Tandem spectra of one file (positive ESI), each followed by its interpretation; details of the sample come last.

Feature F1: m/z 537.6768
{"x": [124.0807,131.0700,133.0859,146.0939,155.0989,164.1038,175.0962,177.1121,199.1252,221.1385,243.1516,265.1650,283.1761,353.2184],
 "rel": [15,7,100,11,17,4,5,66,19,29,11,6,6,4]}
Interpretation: No annotation. It comes off at 4.4 min.

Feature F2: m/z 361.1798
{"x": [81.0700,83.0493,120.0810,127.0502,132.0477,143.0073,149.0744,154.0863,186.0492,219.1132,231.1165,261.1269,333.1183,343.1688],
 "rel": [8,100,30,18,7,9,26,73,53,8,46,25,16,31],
 "ion": ["C6H9+","C5H7O+","C8H10N+","C5H7N2O2+","C5H10NOS+","","C5H13N2OS+","C8H12NO2+","C12H10S+•","","C10H19N2O2S+ (C6H10O3 lost)","C11H21N2O3S+ (C5H8O2 lost)","","C16H27N2O4S+ (H2O lost)"]}
Interpretation: Ion C16H29N2O5S+, likely [M+H]+ of C16H28N2O5S; structure open. It comes off at 4.5 min.
Possible structures for C16H28N2O5S [M+H]+ (probability): CC(C)=CC(=O)SCCNC(=O)CCNC(=O)C(O)C(C)(C)CO: 0.10; none of these: 0.90

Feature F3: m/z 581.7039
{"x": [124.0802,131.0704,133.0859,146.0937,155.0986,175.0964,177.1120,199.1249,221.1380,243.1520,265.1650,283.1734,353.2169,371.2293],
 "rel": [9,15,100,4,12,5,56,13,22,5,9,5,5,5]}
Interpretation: Not annotated. It comes off at 4.5 min.

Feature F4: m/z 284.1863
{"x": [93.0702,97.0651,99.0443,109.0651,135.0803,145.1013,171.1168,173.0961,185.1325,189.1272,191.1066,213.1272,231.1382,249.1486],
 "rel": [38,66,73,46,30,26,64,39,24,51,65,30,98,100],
 "ion": ["C7H9+ (C8H17NO4 lost)","C6H9O+ (C9H17NO3 lost)","C5H7O2+ (C10H19NO2 lost)","C7H9O+ (C8H17NO3 lost)","C9H11O+ (C6H15NO3 lost)","C11H13+ (C4H13NO4 lost)","C13H15+ (C2H11NO4 lost)","C12H13O+ (C3H13NO3 lost)","C14H17+ (CH9NO4 lost)","C13H17O+ (C2H9NO3 lost)","C12H15O2+ (C3H11NO2 lost)","C15H17O+ (H9NO3 lost)","C15H19O2+ (2 H2O + NH3 lost)","C15H21O3+ (H2O + NH3 lost)"]}
Interpretation: Composition C15H26NO4+; not identified further. It comes off at 4.6 min.

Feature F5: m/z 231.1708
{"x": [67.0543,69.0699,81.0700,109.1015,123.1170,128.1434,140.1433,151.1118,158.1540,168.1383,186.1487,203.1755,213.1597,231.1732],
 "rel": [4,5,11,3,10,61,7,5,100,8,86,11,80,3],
 "ion": ["C5H7+ (C6H16N2O3 lost)","C5H9+ (C6H14N2O3 lost)","C6H9+ (C5H14N2O3 lost)","","C9H15+ (C2H8N2O3 lost)","C8H18N+ (C3H5NO3 lost)","C9H18N+ (C2H5NO3 lost)","C10H15O+ (CH8N2O2 lost)","C9H20NO+ (C2H3NO2 lost)","C10H18NO+ (CH5NO2 lost)","C10H20NO2+ (CH3NO lost)","C10H23N2O2+ (CO lost)","C11H21N2O2+ (H2O lost)","C11H23N2O3+ precursor"]}
Interpretation: Composition C11H23N2O3+; not identified further. Likely class: Carboxylic acids and derivatives. It comes off at 4.7 min.

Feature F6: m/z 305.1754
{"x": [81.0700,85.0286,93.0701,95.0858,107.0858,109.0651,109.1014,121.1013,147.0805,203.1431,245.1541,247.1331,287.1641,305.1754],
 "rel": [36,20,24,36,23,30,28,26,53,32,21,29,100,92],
 "ion": ["C6H9+","","C7H9+","C7H11+","C8H11+ (C10H14O4 lost)","C7H9O+ (C11H16O3 lost)","","C9H13+ (C9H12O4 lost)","C10H11O+ (C8H14O3 lost)","C14H19O+ (C4H6O3 lost)","C16H21O2+ (C2H4O2 lost)","C15H19O3+ (C3H6O lost)","C18H23O3+ (H2O lost)","C18H25O4+ precursor"]}
Interpretation: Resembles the [M+H-2H2O]+ spectrum of Dihydroartemisinin (CC1CCC2C(C)C(O)OC3OC4(C)CCC1C32OO4, m/z 249.1485); the precursor differs by +C3H4O. Ion formula C18H25O4+. The formula is firmer than the structure. It comes off at 4.8 min.

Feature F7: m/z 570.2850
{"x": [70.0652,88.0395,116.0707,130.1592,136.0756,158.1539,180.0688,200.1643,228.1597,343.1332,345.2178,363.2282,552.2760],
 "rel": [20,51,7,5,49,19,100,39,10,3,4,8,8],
 "ion": ["C4H8N+","C3H6NO2+","C5H10NO2+","C8H20N+","C8H10NO+","C9H20NO+","C6H14NO3S+","C11H22NO2+","C12H22NO3+","","","C20H31N2O4+","C27H42N3O7S+ (H2O lost)"]}
Interpretation: Ion C27H44N3O8S+, likely [M+H]+ of C27H43N3O8S; structure open. Likely class: Peptidomimetics. It comes off at 4.9 min.

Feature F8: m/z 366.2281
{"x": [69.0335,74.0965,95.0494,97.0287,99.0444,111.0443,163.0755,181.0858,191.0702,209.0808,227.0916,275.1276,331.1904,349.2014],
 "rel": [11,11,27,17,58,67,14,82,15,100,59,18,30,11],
 "ion": ["C4H5O+","","C6H7O+","C5H5O2+","C5H7O2+","C6H7O2+","C10H11O2+","C10H13O3+ (C10H19NO2 lost)","C11H11O3+ (C9H21NO2 lost)","C11H13O4+ (C9H19NO lost)","C11H15O5+ (C9H17N lost)","","C20H27O4+ (H2O + NH3 lost)","C20H29O5+ (NH3 lost)"]}
Interpretation: The ion is best explained as C20H32NO5+. It comes off at 5.0 min.

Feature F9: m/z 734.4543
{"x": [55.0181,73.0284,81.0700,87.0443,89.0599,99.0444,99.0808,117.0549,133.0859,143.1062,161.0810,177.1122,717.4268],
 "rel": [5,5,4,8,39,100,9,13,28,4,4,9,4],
 "ion": ["C3H3O+","C3H5O2+","","C4H7O2+","C4H9O2+","C5H7O2+","C6H11O+","C5H9O3+","C6H13O3+","","","C8H17O4+","C33H65O16+ (NH3 lost)"]}
Interpretation: Ion C33H68NO16+, likely [M+NH4]+ of C33H64O16; structure open. It comes off at 5.0 min.

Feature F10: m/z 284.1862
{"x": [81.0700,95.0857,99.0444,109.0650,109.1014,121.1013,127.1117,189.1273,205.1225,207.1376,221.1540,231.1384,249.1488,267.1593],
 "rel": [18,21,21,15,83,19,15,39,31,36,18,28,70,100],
 "ion": ["C6H9+","C7H11+ (C8H15NO4 lost)","C5H7O2+ (C10H19NO2 lost)","C7H9O+ (C8H17NO3 lost)","C8H13+ (C7H13NO4 lost)","C9H13+ (C6H13NO4 lost)","C8H15O+ (C7H11NO3 lost)","C13H17O+ (C2H9NO3 lost)","C13H17O2+ (C2H9NO2 lost)","C13H19O2+ (C2H7NO2 lost)","C14H21O2+ (CH5NO2 lost)","C15H19O2+ (2 H2O + NH3 lost)","C15H21O3+ (H2O + NH3 lost)","C15H23O4+ (NH3 lost)"]}
Interpretation: Composition C15H26NO4+; not identified further. It comes off at 5.1 min.

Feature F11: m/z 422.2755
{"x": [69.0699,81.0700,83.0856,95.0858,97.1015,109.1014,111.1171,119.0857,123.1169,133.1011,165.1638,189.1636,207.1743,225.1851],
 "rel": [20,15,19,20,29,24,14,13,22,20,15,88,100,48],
 "ion": ["C5H9+","C6H9+","C6H11+","C7H11+","C7H13+","C8H13+","C8H15+","C9H11+","C9H15+","C10H13+","C12H21+","C14H21+","C14H23O+","C14H25O2+ (C6H15NO6 lost)"]}
Interpretation: Composition C20H40NO8+; not identified further. It comes off at 5.2 min.

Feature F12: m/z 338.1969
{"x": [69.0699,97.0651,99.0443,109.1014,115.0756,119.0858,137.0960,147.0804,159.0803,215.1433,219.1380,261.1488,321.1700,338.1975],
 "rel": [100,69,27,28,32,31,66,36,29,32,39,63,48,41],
 "ion": ["C5H9+","C6H9O+","C5H7O2+","C8H13+","C6H11O2+","C9H11+","C9H13O+","C10H11O+ (C8H17NO4 lost)","C11H11O+ (C7H17NO4 lost)","C15H19O+ (C3H9NO4 lost)","C14H19O2+ (C4H9NO3 lost)","C16H21O3+ (C2H7NO2 lost)","C18H25O5+ (NH3 lost)","C18H28NO5+ precursor"]}
Interpretation: Composition C18H28NO5+; not identified further. It comes off at 5.2 min.

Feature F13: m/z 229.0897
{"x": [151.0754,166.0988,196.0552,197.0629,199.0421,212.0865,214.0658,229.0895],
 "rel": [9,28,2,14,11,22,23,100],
 "ion": ["C9H11O2+ (C2H6OS lost)","C10H14O2+•","","C10H13O2S+ (CH4O lost)","C9H11O3S+ (C2H6 lost)","C11H16O2S+•","C10H14O3S+•","C11H17O3S+ precursor"]}
Interpretation: Ion C11H17O3S+, likely [M+H]+ of C11H16O3S; structure open. Likely class: Benzene and substituted derivatives. It comes off at 5.3 min.

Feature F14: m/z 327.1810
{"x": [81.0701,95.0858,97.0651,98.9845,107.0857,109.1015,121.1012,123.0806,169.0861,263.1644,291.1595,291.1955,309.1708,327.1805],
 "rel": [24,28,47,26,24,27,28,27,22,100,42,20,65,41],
 "ion": ["C6H9+","C7H11+","C6H9O+","","C8H11+","C8H13+","C9H13+","C8H11O+","C9H13O3+ (C8H14O3 lost)","C16H23O3+ (CH2O2 + H2O lost)","C17H23O4+ (2 H2O lost)","","C17H25O5+ (H2O lost)","C17H27O6+ precursor"]}
Interpretation: Composition C17H27O6+; not identified further. It comes off at 5.4 min.

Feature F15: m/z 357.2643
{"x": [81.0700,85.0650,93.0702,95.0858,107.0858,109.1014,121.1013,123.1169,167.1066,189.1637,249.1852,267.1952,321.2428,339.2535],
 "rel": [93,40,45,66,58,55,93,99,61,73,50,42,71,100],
 "ion": ["C6H9+","C5H9O+","C7H9+","C7H11+","C8H11+","C8H13+","C9H13+","C9H15+","C10H15O2+ (C10H22O3 lost)","C14H21+ (C6H16O5 lost)","","C16H27O3+ (C4H10O2 lost)","C20H33O3+ (2 H2O lost)","C20H35O4+ (H2O lost)"]}
Interpretation: Ion C20H37O5+, likely [M+H]+ of C20H36O5; structure open. It comes off at 5.4 min.

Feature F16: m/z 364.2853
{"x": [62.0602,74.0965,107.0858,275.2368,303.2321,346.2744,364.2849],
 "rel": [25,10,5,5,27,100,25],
 "ion": ["C2H8NO+","C4H12N+","C8H11+","C19H31O+ (C3H7NO2 lost)","C20H31O2+ (C2H7NO lost)","C22H36NO2+ (H2O lost)","C22H38NO3+ precursor"]}
Interpretation: Ion C22H38NO3+, likely [M+H]+ of C22H37NO3; structure open. It comes off at 5.5 min.

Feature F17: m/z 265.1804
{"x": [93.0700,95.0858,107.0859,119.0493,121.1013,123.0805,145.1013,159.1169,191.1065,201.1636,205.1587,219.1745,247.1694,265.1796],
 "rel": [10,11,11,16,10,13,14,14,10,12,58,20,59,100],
 "ion": ["C7H9+ (C9H16O3 lost)","C7H11+ (C9H14O3 lost)","C8H11+ (C8H14O3 lost)","C8H7O+ (C8H18O2 lost)","C9H13+ (C7H12O3 lost)","C8H11O+ (C8H14O2 lost)","C11H13+ (C5H12O3 lost)","C12H15+ (C4H10O3 lost)","C12H15O2+ (C4H10O lost)","C15H21+ (CH2O2 + H2O lost)","C14H21O+ (C2H4O2 lost)","C15H23O+ (CH2O2 lost)","C16H23O2+ (H2O lost)","C16H25O3+ precursor"]}
Interpretation: Composition C16H25O3+; not identified further. It comes off at 5.5 min.

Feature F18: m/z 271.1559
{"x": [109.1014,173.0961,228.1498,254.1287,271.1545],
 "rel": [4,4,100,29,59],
 "ion": ["C8H13+ (C7H6N4O lost)","","C14H18N3+ (HNCO lost)","C15H16N3O+ (NH3 lost)","C15H19N4O+ precursor"]}
Interpretation: Composition C15H19N4O+; not identified further. Possibly formed in the source. It comes off at 5.5 min.

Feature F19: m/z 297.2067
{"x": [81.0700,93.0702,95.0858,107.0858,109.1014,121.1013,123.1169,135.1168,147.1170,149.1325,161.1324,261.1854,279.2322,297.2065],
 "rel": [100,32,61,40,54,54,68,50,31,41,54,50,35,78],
 "ion": ["C6H9+","C7H9+","C7H11+","C8H11+ (C9H18O4 lost)","C8H13+ (C9H16O4 lost)","C9H13+ (C8H16O4 lost)","C9H15+ (C8H14O4 lost)","C10H15+ (C7H14O4 lost)","C11H15+ (C6H14O4 lost)","C11H17+ (C6H12O4 lost)","C12H17+ (C5H12O4 lost)","C17H25O2+ (2 H2O lost)","","C17H29O4+ precursor"]}
Interpretation: Composition C17H29O4+; not identified further. It comes off at 5.6 min.

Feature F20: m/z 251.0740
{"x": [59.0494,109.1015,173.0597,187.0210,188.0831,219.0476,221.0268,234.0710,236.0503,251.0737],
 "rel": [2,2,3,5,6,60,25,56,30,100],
 "ion": ["C3H7O+ (C10H8O2S lost)","","C11H9O2+ (C2H6OS lost)","C11H7OS+ (C2H8O2 lost)","C12H12O2+•","C12H11O2S+ (CH4O lost)","C11H9O3S+ (C2H6 lost)","C13H14O2S+•","C12H12O3S+•","C13H15O3S+ precursor"]}
Interpretation: Ion C13H15O3S+, likely [M+H]+ of C13H14O3S; structure open. It comes off at 5.7 min.
Possible structures for C13H14O3S [M+H]+ (probability): Dichocetide B, COc1cc([S+](C)[O-])c(OC)c2ccccc12: 0.34; none of these: 0.66

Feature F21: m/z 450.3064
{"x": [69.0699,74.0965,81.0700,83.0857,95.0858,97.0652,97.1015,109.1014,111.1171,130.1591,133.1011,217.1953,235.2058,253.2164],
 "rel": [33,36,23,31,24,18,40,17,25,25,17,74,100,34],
 "ion": ["C5H9+","","C6H9+","C6H11+","C7H11+","C6H9O+","C7H13+","C8H13+","C8H15+","","C10H13+","C16H25+","C16H27O+","C16H29O2+ (C6H15NO6 lost)"]}
Interpretation: Composition C22H44NO8+; not identified further. It comes off at 5.7 min.

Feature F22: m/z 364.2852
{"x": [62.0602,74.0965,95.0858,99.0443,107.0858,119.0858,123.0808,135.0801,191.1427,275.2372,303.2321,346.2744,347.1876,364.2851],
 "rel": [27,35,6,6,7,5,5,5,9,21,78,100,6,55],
 "ion": ["C2H8NO+","C4H12N+","C7H11+","C5H7O2+","C8H11+","C9H11+","C8H11O+","C9H11O+","C13H19O+ (C9H19NO2 lost)","C19H31O+ (C3H7NO2 lost)","C20H31O2+ (C2H7NO lost)","C22H36NO2+ (H2O lost)","","C22H38NO3+ precursor"]}
Interpretation: Ion C22H38NO3+, likely [M+H]+ of C22H37NO3; structure open. It comes off at 5.9 min.

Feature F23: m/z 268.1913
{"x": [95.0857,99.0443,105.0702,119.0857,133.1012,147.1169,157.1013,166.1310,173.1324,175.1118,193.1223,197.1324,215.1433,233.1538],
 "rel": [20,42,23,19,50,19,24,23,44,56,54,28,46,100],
 "ion": ["C7H11+ (C8H15NO3 lost)","C5H7O2+ (C10H19NO lost)","C8H9+ (C7H17NO3 lost)","C9H11+ (C6H15NO3 lost)","C10H13+ (C5H13NO3 lost)","C11H15+ (C4H11NO3 lost)","C12H13+ (C3H13NO3 lost)","","C13H17+ (C2H9NO3 lost)","C12H15O+ (C3H11NO2 lost)","C12H17O2+ (C3H9NO lost)","C15H17+ (H9NO3 lost)","C15H19O+ (2 H2O + NH3 lost)","C15H21O2+ (H2O + NH3 lost)"]}
Interpretation: Ion C15H26NO3+, likely [M+NH4]+ of C15H22O3; structure open. It comes off at 6.1 min.

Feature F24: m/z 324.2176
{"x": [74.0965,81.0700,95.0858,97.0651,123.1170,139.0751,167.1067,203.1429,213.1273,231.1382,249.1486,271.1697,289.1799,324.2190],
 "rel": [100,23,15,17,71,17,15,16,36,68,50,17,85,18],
 "ion": ["","C6H9+","C7H11+","C6H9O+","C9H15+","C8H11O2+ (C10H19NO2 lost)","C10H15O2+ (C8H15NO2 lost)","C14H19O+ (C4H11NO3 lost)","C15H17O+ (C3H13NO3 lost)","C15H19O2+ (C3H11NO2 lost)","C15H21O3+ (C3H9NO lost)","C18H23O2+ (2 H2O + NH3 lost)","C18H25O3+ (H2O + NH3 lost)","C18H30NO4+ precursor"]}
Interpretation: Composition C18H30NO4+; not identified further. It comes off at 6.2 min.

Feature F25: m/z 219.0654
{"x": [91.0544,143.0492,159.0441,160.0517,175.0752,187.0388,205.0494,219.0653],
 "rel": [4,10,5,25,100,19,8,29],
 "ion": ["","C10H7O+ (C2H4O3 lost)","C10H7O2+ (C2H4O2 lost)","C10H8O2+•","C11H11O2+ (CO2 lost)","C11H7O3+ (CH4O lost)","C11H9O4+ (CH2 lost)","C12H11O4+ precursor"]}
Interpretation: Composition C12H11O4+; not identified further. It comes off at 6.4 min.

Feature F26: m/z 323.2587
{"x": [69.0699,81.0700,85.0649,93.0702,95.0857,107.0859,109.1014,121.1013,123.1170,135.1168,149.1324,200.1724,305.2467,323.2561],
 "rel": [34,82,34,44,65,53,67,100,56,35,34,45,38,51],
 "ion": ["C5H9+","C6H9+","C5H9O+","C7H9+","C7H11+","C8H11+","C8H13+","C9H13+","C9H15+","C10H15+ (C10H20O3 lost)","C11H17+ (C9H18O3 lost)","","C20H33O2+ (H2O lost)","C20H35O3+ precursor"]}
Interpretation: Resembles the [M+H]+ spectrum of Androstane-3,17-diol (CC12CCC3C(CCC4CC(O)CCC43C)C1CCC2O, m/z 293.2475); the precursor differs by +CH2O. Formula C20H34O3, [M+H]+. The link is tentative. It comes off at 7.1 min.

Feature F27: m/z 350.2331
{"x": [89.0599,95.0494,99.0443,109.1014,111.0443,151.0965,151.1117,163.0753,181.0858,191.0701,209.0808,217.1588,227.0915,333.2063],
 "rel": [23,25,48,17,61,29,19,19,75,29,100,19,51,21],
 "ion": ["","C6H7O+","C5H7O2+","C8H13+","C6H7O2+","C6H15O4+ (C14H17N lost)","C10H15O+ (C10H17NO3 lost)","C10H11O2+ (C10H21NO2 lost)","C10H13O3+ (C10H19NO lost)","C11H11O3+ (C9H21NO lost)","C11H13O4+ (C9H19N lost)","C15H21O+ (C5H11NO3 lost)","","C20H29O4+ (NH3 lost)"]}
Interpretation: Ion C20H32NO4+, likely [M+NH4]+ of C20H28O4; structure open. It comes off at 7.6 min.

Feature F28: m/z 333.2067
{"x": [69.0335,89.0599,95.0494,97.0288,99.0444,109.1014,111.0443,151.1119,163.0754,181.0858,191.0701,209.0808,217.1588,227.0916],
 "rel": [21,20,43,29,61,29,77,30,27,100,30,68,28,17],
 "ion": ["C4H5O+","","C6H7O+","C5H5O2+","C5H7O2+","C8H13+","C6H7O2+","C10H15O+ (C10H14O3 lost)","C10H11O2+ (C10H18O2 lost)","C10H13O3+ (C10H16O lost)","C11H11O3+ (C9H18O lost)","C11H13O4+ (C9H16 lost)","C15H21O+ (C5H8O3 lost)",""]}
Interpretation: Composition C20H29O4+; not identified further. It comes off at 7.7 min.

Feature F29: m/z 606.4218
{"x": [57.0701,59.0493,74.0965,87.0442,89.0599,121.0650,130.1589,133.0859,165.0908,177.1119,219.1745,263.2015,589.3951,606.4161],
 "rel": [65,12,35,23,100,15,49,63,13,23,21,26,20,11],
 "ion": ["C4H9+","C3H7O+","","C4H7O2+","C4H9O2+","C8H9O+","","C6H13O3+","C10H13O2+","C8H17O4+","C15H23O+","C17H27O2+","C31H57O10+ (NH3 lost)","C31H60NO10+ precursor"]}
Interpretation: Composition C31H60NO10+; not identified further. It comes off at 7.9 min.

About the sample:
Species named by the depositors: Cyanobacteria
Instrument: Q Exactive
Preparation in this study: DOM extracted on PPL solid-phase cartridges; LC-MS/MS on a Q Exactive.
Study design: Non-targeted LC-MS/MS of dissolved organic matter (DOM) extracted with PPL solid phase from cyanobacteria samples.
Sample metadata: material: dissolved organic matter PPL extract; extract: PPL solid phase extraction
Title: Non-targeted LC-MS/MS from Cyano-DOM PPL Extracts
